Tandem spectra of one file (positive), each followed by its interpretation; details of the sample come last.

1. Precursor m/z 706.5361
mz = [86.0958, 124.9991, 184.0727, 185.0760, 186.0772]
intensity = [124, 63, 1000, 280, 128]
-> Lipid: PC 30:0 (C38H76NO8P, [M+H]+). Elutes at 17.2 min.
Peak formulas, by exact mass: m/z 86.0958 C5H12N+; m/z 124.9991 C2H6O4P+; m/z 184.0727 C5H15NO4P+

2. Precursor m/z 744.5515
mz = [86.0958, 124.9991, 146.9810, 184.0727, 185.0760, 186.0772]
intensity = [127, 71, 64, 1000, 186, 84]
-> Ion C41H79NO8P+, likely [M+H]+ of C41H78NO8P; structure open. Elutes at 17.3 min.
Peak formulas, by exact mass: m/z 86.0958 C5H12N+; m/z 124.9991 C2H6O4P+; m/z 184.0727 C5H15NO4P+

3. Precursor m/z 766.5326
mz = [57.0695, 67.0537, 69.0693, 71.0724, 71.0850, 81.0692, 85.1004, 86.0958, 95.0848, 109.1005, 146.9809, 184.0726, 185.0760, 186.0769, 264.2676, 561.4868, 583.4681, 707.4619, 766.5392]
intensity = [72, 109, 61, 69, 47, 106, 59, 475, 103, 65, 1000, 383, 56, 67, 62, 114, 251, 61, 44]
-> Ion C41H78NNaO8P+, likely [M+Na]+ of C41H78NO8P; structure open. Class: Glycerophospholipids. Elutes at 17.3 min.
Peak formulas, by exact mass: m/z 57.0695 C4H9+; m/z 67.0537 C5H7+; m/z 69.0693 C5H9+; m/z 71.0850 C5H11+; m/z 81.0692 C6H9+; m/z 85.1004 C6H13+; m/z 86.0958 C5H12N+; m/z 95.0848 C7H11+; m/z 109.1005 C8H13+; m/z 146.9809 C2H5NaO4P+; m/z 264.2676 C18H34N+; m/z 561.4868 C39H63NO+•; m/z 583.4681 C38H63O4+; m/z 766.5392 precursor

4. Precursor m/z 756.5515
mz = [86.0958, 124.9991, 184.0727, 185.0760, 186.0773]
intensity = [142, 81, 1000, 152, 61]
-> Fragments are those of a phosphatidylcholine. Mass fits PC 34:3, C42H78NO8P, as [M+H]+. Elutes at 17.3 min.
Peak formulas, by exact mass: m/z 86.0958 C5H12N+; m/z 124.9991 C2H6O4P+; m/z 184.0727 C5H15NO4P+

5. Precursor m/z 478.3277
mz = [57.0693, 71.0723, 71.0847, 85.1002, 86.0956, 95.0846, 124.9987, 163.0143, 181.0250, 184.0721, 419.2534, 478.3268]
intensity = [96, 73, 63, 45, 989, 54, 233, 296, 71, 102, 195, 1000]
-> [M+H-H2O]+ of LPC 16:0, C24H50NO7P. Elutes at 17.3 min.
Peak formulas, by exact mass: m/z 57.0693 C4H9+; m/z 71.0847 C5H11+; m/z 85.1002 C6H13+; m/z 86.0956 C5H12N+; m/z 95.0846 C7H11+; m/z 124.9987 C2H6O4P+; m/z 163.0143 C5H8O4P+; m/z 181.0250 C5H10O5P+; m/z 184.0721 C5H15NO4P+; m/z 419.2534 C21H40O6P+; m/z 478.3268 precursor

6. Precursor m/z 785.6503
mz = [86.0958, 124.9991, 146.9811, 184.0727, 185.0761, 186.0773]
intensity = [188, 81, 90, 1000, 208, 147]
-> [M+H]+ of SM 40:2;O2, C45H89N2O6P. Elutes at 17.3 min.
Peak formulas, by exact mass: m/z 86.0958 C5H12N+; m/z 124.9991 C2H6O4P+; m/z 184.0727 C5H15NO4P+

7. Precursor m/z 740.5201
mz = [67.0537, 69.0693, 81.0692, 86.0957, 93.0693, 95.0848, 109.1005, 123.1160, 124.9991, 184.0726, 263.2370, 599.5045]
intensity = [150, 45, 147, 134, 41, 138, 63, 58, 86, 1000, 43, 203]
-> The ion is C41H75NO8P+. Class: Glycerophospholipids. Elutes at 17.3 min.
Peak formulas, by exact mass: m/z 67.0537 C5H7+; m/z 69.0693 C5H9+; m/z 81.0692 C6H9+; m/z 86.0957 C5H12N+; m/z 93.0693 C7H9+; m/z 95.0848 C7H11+; m/z 109.1005 C8H13+; m/z 123.1160 C9H15+; m/z 124.9991 C2H6O4P+; m/z 184.0726 C5H15NO4P+

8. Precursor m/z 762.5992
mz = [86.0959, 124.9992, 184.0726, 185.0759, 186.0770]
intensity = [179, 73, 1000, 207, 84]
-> Lipid: PC 34:0 (C42H84NO8P, [M+H]+). Elutes at 17.4 min.
Peak formulas, by exact mass: m/z 86.0959 C5H12N+; m/z 124.9992 C2H6O4P+; m/z 184.0726 C5H15NO4P+

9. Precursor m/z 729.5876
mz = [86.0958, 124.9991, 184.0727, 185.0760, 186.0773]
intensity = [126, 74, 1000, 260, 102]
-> [M+H]+ of SM 36:2;O2, C41H81N2O6P (rule-based lipid annotation). Elutes at 17.4 min.
Peak formulas, by exact mass: m/z 86.0958 C5H12N+; m/z 124.9991 C2H6O4P+; m/z 184.0727 C5H15NO4P+

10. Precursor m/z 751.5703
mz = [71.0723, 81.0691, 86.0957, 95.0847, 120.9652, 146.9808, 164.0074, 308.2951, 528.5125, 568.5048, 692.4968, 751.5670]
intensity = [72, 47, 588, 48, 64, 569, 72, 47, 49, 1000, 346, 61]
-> Ion C41H81N2NaO6P+, likely [M+Na]+ of C41H81N2O6P; structure open. Elutes at 17.5 min.
Peak formulas, by exact mass: m/z 81.0691 C6H9+; m/z 86.0957 C5H12N+; m/z 95.0847 C7H11+; m/z 146.9808 C2H5NaO4P+; m/z 164.0074 C2H8NNaO4P+; m/z 568.5048 C38H66NO2+; m/z 751.5670 precursor

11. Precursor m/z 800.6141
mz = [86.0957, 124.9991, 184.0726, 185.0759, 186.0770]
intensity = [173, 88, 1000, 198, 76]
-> The ion is C45H87NO8P+. Elutes at 17.5 min.
Peak formulas, by exact mass: m/z 86.0957 C5H12N+; m/z 124.9991 C2H6O4P+; m/z 184.0726 C5H15NO4P+

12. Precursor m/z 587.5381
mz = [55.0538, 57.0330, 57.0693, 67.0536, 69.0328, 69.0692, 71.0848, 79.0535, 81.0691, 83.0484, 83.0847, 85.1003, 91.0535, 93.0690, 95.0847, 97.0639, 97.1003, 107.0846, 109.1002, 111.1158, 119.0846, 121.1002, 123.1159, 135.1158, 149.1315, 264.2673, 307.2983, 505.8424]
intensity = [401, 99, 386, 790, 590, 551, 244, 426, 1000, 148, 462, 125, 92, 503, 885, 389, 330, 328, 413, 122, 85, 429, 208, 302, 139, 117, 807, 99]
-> Ion C39H71O3+, likely [M+H]+ of C39H70O3; structure open. Elutes at 17.5 min.
Structure candidates for C39H70O3 [M+H]+, most likely first: 2-[(Z)-octadec-9-enoyl]-4-oxohenicos-12-enal, CCCCCCCCC=CCCCCCCCC(=O)CC(C=O)C(=O)CCCCCCCC=CCCCCCCCC 0.07; CCCCCC=CCC=CCCCCCCCC(=O)OCCCC(=O)CCCCCCCC=CCCCCCCCC (in silico) 0.06; CCCCCC=CCC=CCCCCCCCCC(O)CCOC(=O)CCCCCCCC=CCC=CCCCCC 0.04; not listed 0.83
Peak formulas, by exact mass: m/z 55.0538 C4H7+; m/z 57.0330 C3H5O+; m/z 57.0693 C4H9+; m/z 67.0536 C5H7+; m/z 69.0328 C4H5O+; m/z 69.0692 C5H9+; m/z 71.0848 C5H11+; m/z 79.0535 C6H7+; m/z 81.0691 C6H9+; m/z 83.0484 C5H7O+; m/z 83.0847 C6H11+; m/z 85.1003 C6H13+; m/z 91.0535 C7H7+; m/z 93.0690 C7H9+; m/z 95.0847 C7H11+; m/z 97.0639 C6H9O+; m/z 97.1003 C7H13+; m/z 107.0846 C8H11+; m/z 109.1002 C8H13+; m/z 111.1158 C8H15+; m/z 119.0846 C9H11+; m/z 121.1002 C9H13+; m/z 123.1159 C9H15+; m/z 135.1158 C10H15+; m/z 149.1315 C11H17+; m/z 307.2983 C21H39O+

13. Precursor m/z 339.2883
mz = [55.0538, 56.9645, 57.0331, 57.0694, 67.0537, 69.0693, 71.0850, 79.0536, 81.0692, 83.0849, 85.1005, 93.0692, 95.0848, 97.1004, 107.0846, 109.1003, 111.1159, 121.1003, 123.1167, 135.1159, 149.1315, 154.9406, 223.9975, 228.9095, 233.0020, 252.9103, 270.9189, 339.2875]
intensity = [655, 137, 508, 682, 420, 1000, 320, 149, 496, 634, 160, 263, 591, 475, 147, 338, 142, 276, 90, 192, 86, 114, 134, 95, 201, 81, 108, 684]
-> Ion C21H39O3+, likely [M+H-H2O]+ of C21H40O4; structure open. Elutes at 17.5 min.
Peak formulas, by exact mass: m/z 55.0538 C4H7+; m/z 57.0331 C3H5O+; m/z 57.0694 C4H9+; m/z 67.0537 C5H7+; m/z 69.0693 C5H9+; m/z 71.0850 C5H11+; m/z 79.0536 C6H7+; m/z 81.0692 C6H9+; m/z 83.0849 C6H11+; m/z 85.1005 C6H13+; m/z 93.0692 C7H9+; m/z 95.0848 C7H11+; m/z 97.1004 C7H13+; m/z 107.0846 C8H11+; m/z 109.1003 C8H13+; m/z 111.1159 C8H15+; m/z 121.1003 C9H13+; m/z 123.1167 C9H15+; m/z 135.1159 C10H15+; m/z 149.1315 C11H17+; m/z 339.2875 precursor

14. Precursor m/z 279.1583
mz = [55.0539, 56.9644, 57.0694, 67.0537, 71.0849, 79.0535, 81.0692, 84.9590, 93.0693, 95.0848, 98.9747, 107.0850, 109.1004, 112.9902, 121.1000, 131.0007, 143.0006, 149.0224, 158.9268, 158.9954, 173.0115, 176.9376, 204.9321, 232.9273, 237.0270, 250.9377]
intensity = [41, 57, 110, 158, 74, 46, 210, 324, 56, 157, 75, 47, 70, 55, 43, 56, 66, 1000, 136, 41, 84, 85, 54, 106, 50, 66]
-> The ion is C16H23O4+. Elutes at 17.6 min.
Structure candidates for C16H22O4 [M+H]+, most likely first: Dibutyl phthalate, CCCCOC(=O)c1ccccc1C(=O)OCCCC 0.10; Diisobutyl phthalate, CC(C)COC(=O)c1ccccc1C(=O)OCC(C)C 0.06; MEHP, CCCCC(CC)COC(=O)c1ccccc1C(=O)O 0.04; not listed 0.80
Peak formulas, by exact mass: m/z 55.0539 C4H7+; m/z 57.0694 C4H9+; m/z 67.0537 C5H7+; m/z 71.0849 C5H11+; m/z 79.0535 C6H7+; m/z 81.0692 C6H9+; m/z 93.0693 C7H9+; m/z 95.0848 C7H11+; m/z 107.0850 C8H11+; m/z 109.1004 C8H13+; m/z 121.1000 C9H13+; m/z 149.0224 C8H5O3+

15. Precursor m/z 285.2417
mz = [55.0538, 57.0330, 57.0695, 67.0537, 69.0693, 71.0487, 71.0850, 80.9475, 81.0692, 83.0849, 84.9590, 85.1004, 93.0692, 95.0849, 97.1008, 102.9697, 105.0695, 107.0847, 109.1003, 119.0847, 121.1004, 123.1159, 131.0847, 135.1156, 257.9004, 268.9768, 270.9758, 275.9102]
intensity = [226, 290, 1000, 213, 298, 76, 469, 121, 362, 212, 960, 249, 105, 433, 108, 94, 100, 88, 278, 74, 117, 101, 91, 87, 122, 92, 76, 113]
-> The ion is C17H33O3+. Elutes at 17.7 min.
Peak formulas, by exact mass: m/z 55.0538 C4H7+; m/z 57.0330 C3H5O+; m/z 57.0695 C4H9+; m/z 67.0537 C5H7+; m/z 69.0693 C5H9+; m/z 71.0487 C4H7O+; m/z 71.0850 C5H11+; m/z 81.0692 C6H9+; m/z 83.0849 C6H11+; m/z 85.1004 C6H13+; m/z 93.0692 C7H9+; m/z 95.0849 C7H11+; m/z 97.1008 C7H13+; m/z 105.0695 C8H9+; m/z 107.0847 C8H11+; m/z 109.1003 C8H13+; m/z 119.0847 C9H11+; m/z 121.1004 C9H13+; m/z 123.1159 C9H15+; m/z 131.0847 C10H11+; m/z 135.1156 C10H15+

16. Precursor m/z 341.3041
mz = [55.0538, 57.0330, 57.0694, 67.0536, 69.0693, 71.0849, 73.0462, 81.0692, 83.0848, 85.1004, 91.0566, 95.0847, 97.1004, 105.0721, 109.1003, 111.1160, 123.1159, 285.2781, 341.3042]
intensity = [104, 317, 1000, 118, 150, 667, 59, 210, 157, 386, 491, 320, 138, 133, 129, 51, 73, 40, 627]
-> The ion is C21H41O3+. Possibly formed in the source. Elutes at 17.7 min.
Peak formulas, by exact mass: m/z 55.0538 C4H7+; m/z 57.0330 C3H5O+; m/z 57.0694 C4H9+; m/z 67.0536 C5H7+; m/z 69.0693 C5H9+; m/z 71.0849 C5H11+; m/z 81.0692 C6H9+; m/z 83.0848 C6H11+; m/z 85.1004 C6H13+; m/z 95.0847 C7H11+; m/z 97.1004 C7H13+; m/z 109.1003 C8H13+; m/z 111.1160 C8H15+; m/z 123.1159 C9H15+; m/z 341.3042 precursor

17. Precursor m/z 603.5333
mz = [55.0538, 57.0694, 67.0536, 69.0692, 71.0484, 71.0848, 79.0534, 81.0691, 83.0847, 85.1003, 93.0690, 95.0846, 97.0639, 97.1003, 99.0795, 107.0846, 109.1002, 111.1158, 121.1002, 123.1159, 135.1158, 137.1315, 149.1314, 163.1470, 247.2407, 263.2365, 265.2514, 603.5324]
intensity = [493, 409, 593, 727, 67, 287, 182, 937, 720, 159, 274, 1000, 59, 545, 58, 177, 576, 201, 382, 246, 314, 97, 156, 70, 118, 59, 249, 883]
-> Ion C39H71O4+, likely [M+H-H2O]+ of C39H72O5; structure open. Elutes at 18.0 min.
Peak formulas, by exact mass: m/z 55.0538 C4H7+; m/z 57.0694 C4H9+; m/z 67.0536 C5H7+; m/z 69.0692 C5H9+; m/z 71.0484 C4H7O+; m/z 71.0848 C5H11+; m/z 79.0534 C6H7+; m/z 81.0691 C6H9+; m/z 83.0847 C6H11+; m/z 85.1003 C6H13+; m/z 93.0690 C7H9+; m/z 95.0846 C7H11+; m/z 97.0639 C6H9O+; m/z 97.1003 C7H13+; m/z 99.0795 C6H11O+; m/z 107.0846 C8H11+; m/z 109.1002 C8H13+; m/z 111.1158 C8H15+; m/z 121.1002 C9H13+; m/z 123.1159 C9H15+; m/z 135.1158 C10H15+; m/z 137.1315 C10H17+; m/z 149.1314 C11H17+; m/z 163.1470 C12H19+; m/z 247.2407 C18H31+; m/z 265.2514 C18H33O+; m/z 603.5324 precursor

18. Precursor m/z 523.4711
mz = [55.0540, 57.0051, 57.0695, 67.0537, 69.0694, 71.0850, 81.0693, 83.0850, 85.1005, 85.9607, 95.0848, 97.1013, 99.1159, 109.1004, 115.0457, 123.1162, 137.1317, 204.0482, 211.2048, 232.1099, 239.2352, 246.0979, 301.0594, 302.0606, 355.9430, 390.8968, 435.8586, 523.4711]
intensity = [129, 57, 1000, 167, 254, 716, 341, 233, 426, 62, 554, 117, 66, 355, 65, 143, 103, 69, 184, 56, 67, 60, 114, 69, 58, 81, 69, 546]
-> Ion C33H63O4+, likely [M+H-H2O]+ of C33H64O5; structure open. Elutes at 18.1 min.
Peak formulas, by exact mass: m/z 55.0540 C4H7+; m/z 57.0695 C4H9+; m/z 67.0537 C5H7+; m/z 69.0694 C5H9+; m/z 71.0850 C5H11+; m/z 81.0693 C6H9+; m/z 83.0850 C6H11+; m/z 85.1005 C6H13+; m/z 95.0848 C7H11+; m/z 97.1013 C7H13+; m/z 99.1159 C7H15+; m/z 109.1004 C8H13+; m/z 123.1162 C9H15+; m/z 137.1317 C10H17+; m/z 211.2048 C14H27O+; m/z 239.2352 C16H31O+; m/z 523.4711 precursor

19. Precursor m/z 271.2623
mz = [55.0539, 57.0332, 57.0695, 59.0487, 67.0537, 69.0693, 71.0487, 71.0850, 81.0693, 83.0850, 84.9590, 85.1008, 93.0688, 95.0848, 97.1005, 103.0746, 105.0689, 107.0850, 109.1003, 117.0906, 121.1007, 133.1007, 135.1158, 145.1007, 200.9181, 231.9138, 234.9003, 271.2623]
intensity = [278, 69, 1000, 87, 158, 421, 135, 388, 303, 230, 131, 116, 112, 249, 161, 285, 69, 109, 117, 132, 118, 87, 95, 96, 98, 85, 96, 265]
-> Ion C17H35O2+, likely [M+H]+ of C17H34O2; structure open. Elutes at 18.3 min.
Structure candidates for C17H34O2 [M+H]+, most likely first: Methyl hexadecanoate, CCCCCCCCCCCCCCCC(=O)OC 0.36; not listed 0.64
Peak formulas, by exact mass: m/z 55.0539 C4H7+; m/z 57.0332 C3H5O+; m/z 57.0695 C4H9+; m/z 59.0487 C3H7O+; m/z 67.0537 C5H7+; m/z 69.0693 C5H9+; m/z 71.0487 C4H7O+; m/z 71.0850 C5H11+; m/z 81.0693 C6H9+; m/z 83.0850 C6H11+; m/z 85.1008 C6H13+; m/z 93.0688 C7H9+; m/z 95.0848 C7H11+; m/z 97.1005 C7H13+; m/z 103.0746 C5H11O2+; m/z 107.0850 C8H11+; m/z 109.1003 C8H13+; m/z 117.0906 C6H13O2+; m/z 121.1007 C9H13+; m/z 135.1158 C10H15+; m/z 271.2623 precursor

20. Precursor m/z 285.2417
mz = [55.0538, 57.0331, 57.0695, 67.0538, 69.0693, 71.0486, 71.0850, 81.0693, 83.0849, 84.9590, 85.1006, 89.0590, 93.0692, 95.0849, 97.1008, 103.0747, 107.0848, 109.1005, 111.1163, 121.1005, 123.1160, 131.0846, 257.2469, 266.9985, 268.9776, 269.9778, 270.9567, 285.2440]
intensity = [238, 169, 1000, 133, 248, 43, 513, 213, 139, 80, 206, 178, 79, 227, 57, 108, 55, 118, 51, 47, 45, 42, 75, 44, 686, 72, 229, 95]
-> The ion is C17H33O3+. Elutes at 18.4 min.
Peak formulas, by exact mass: m/z 55.0538 C4H7+; m/z 57.0331 C3H5O+; m/z 57.0695 C4H9+; m/z 67.0538 C5H7+; m/z 69.0693 C5H9+; m/z 71.0486 C4H7O+; m/z 71.0850 C5H11+; m/z 81.0693 C6H9+; m/z 83.0849 C6H11+; m/z 85.1006 C6H13+; m/z 93.0692 C7H9+; m/z 95.0849 C7H11+; m/z 97.1008 C7H13+; m/z 103.0747 C5H11O2+; m/z 107.0848 C8H11+; m/z 109.1005 C8H13+; m/z 111.1163 C8H15+; m/z 121.1005 C9H13+; m/z 123.1160 C9H15+; m/z 131.0846 C10H11+

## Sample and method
Species: Homo sapiens
Mass spectrometer: Orbitrap Fusion Lumos
Sample: method: C18 HSS T3, positive mode; extract: cold ethanol protein precipitation; material: plasma (NIST RM 8231 suite); group: suite 3 material C
Data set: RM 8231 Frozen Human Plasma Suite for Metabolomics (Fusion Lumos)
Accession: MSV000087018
